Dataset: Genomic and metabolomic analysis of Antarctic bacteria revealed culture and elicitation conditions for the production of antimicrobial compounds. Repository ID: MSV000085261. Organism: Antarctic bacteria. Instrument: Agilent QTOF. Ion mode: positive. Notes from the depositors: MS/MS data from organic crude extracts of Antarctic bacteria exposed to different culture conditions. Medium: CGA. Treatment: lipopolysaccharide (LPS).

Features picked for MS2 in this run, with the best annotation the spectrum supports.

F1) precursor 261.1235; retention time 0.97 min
strong (>30%): 70.0647 [C4H8N+] 77.0392 [C6H5+] 91.0534 [C7H7+]
medium (5-30%): 51.0231 [C4H3+] 53.0380 [C4H5+] 65.0400 [C5H5+] 78.0401 79.0535 [C6H7+] 82.9789 90.0451 92.0590 97.0757 [C5H9N2+] 107.0495 [C7H7O+] 108.0577 115.0478 138.0504
weak (<5%): 52.0206 80.0507 [C5H6N+]
What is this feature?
cyclo(tyrosyl-prolyl), O=C1NC(Cc2ccc(O)cc2)C(=O)N2CCCC12 or a close isomer (C14H16N2O3, [M+H]+). Class: Carboxylic acids and derivatives. Estimated probability 0.90.
Possible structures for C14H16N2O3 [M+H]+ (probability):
- cyclo(tyrosyl-prolyl), O=C1NC(Cc2ccc(O)cc2)C(=O)N2CCCC12, p=0.90
- other, p=0.10

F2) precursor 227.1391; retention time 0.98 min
strong (>30%): 58.0639 [C3H8N+] 68.0493 [C4H6N+]
medium (5-30%): 56.0502 [C3H6N+] 57.0199 57.0683 [C4H9+] 58.0408 69.0521 70.0483 83.0647 86.0597 [C4H8NO+] 117.0427 140.0446 154.0624
weak (<5%): 53.0382 [C4H5+] 54.0339 [C3H4N+]
Identity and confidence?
Ion C11H19N2O3+, likely [M+H]+ of C11H18N2O3; structure open. Estimated probability 0.94.
Possible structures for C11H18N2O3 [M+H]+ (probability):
- CC(C)CC1NC(=O)C2C(O)CCN2C1=O, p=0.10
- cyclo(L-Leu-L-4-Hyp), CC(C)CC1NC(=O)C2CC(O)CN2C1=O, p=0.09
- CCC(C)C1NC(=O)C2C(O)CCN2C1=O, p=0.06
- CCC(C)C1NC(=O)C2CC(O)CN2C1=O, p=0.04
- other, p=0.71

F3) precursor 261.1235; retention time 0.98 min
strong (>30%): 68.0492 [C4H6N+] 77.0387 [C6H5+] 103.0525 [C8H7+]
medium (5-30%): 51.0230 [C4H3+] 56.0492 [C3H6N+] 57.0214 58.0647 [C3H8N+] 67.0523 69.0539 70.0638 [C4H8N+] 80.0475 86.0595 [C4H8NO+] 91.0540 [C7H7+] 92.0572 120.0785
weak (<5%): 67.0415 85.0394 [C3H5N2O+] 87.0630 104.0552
What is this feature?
Ion C14H17N2O3+, likely [M+H]+ of C14H16N2O3; structure open. Class: Carboxylic acids and derivatives. Estimated probability 0.98.
Possible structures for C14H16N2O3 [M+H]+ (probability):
- cyclo(Phe-4-Hyp), O=C1C(Cc2ccccc2)N=C(O)C2CC(O)CN12, p=0.33
- cyclo(-L-Phe-D-6-Hyp), O=C1C(Cc2ccccc2)N=C(O)C2(O)CCCN12, p=0.07
- CC12CCC(=O)N1C(Cc1ccccc1)C(=O)N2O, p=0.06
- O=C1NC(Cc2ccccc2)C(=O)N2CCC(O)C12, p=0.05
- other, p=0.49

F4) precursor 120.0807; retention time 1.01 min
strong (>30%): 50.0024 [C3N+ loss of C5H10] 51.0100
medium (5-30%): 52.0125 61.9984 71.9728 73.9964 75.0032 77.0211
What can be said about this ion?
Ion formula C8H10N+; adduct and structure open. Possibly formed in the source. Estimated probability 0.99.

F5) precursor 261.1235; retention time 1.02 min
strong (>30%): 68.0501 [C4H6N+] 77.0387 [C6H5+] 103.0548 [C8H7+]
medium (5-30%): 53.9960 [C2NO+] 56.0477 [C3H6N+] 60.9873 67.0518 69.0564 80.0517 84.0429 [C4H6NO+] 86.0615 87.0630 91.0548 [C7H7+] 102.0459 104.0519 142.9907 144.0436 [C9H6NO+]
weak (<5%): 59.0684 93.0694 [C7H9+] 112.0436 141.0693 [C11H9+]
Best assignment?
Ion C14H17N2O3+, likely [M+H]+ of C14H16N2O3; structure open. Class: Carboxylic acids and derivatives. Estimated probability 0.95.
Possible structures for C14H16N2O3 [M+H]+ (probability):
- cyclo(Phe-4-Hyp), O=C1C(Cc2ccccc2)N=C(O)C2CC(O)CN12, p=0.33
- cyclo(-L-Phe-D-6-Hyp), O=C1C(Cc2ccccc2)N=C(O)C2(O)CCCN12, p=0.07
- CC12CCC(=O)N1C(Cc1ccccc1)C(=O)N2O, p=0.06
- O=C1NC(Cc2ccccc2)C(=O)N2CCC(O)C12, p=0.05
- other, p=0.49

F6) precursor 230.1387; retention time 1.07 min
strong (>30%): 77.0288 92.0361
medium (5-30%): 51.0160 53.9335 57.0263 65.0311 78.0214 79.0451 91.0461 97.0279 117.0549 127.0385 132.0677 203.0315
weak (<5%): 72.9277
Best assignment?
Not annotated.

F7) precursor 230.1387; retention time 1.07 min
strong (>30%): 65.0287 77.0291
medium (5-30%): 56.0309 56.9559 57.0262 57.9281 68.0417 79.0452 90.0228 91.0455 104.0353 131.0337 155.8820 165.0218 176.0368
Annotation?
No confident match or formula.

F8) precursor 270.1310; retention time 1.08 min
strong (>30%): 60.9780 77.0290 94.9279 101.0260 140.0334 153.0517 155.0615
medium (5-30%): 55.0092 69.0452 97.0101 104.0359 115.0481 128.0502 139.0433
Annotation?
No annotation.

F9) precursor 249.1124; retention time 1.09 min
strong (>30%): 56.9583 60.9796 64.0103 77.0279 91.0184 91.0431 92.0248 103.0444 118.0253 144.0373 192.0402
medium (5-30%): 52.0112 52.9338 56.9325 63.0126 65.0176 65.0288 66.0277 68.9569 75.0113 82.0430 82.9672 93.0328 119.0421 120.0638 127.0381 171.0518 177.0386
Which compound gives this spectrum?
Unassigned.

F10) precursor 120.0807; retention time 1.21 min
strong (>30%): 51.0091
medium (5-30%): 50.0009 [C3N+ loss of C5H10] 53.0251 61.9980 63.0067 65.0207
Annotation?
Ion formula C8H10N+; adduct and structure open. Estimated probability 0.99.

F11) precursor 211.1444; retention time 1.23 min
strong (>30%): 70.0651 [C4H8N+]
medium (5-30%): 56.9632 64.0164 [C4H2N+] 67.0512 68.0482 [C4H6N+] 77.0384 [C6H5+] 83.0604 [C4H7N2+] 140.0457
Identity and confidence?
Ion C11H19N2O2+, likely [M+H]+ of C11H18N2O2; structure open. Estimated probability 0.97.
Possible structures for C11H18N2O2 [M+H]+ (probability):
- Cyclo(proline-leucine), CC(C)CC1NC(=O)C2CCCN2C1=O, p=0.14
- 1-[2-(pyrrolidine-1-carbonyl)pyrrolidin-1-yl]ethanone, CC(=O)N1CCCC1C(=O)N1CCCC1, p=0.06
- other, p=0.80

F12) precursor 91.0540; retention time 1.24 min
strong (>30%): 50.0153 61.0069
medium (5-30%): 62.0180 63.0223 [C5H3+ loss of C2H4] 73.0041 74.0147
What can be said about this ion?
Best ion formula, uncertain: C7H7+. Estimated probability 0.83.
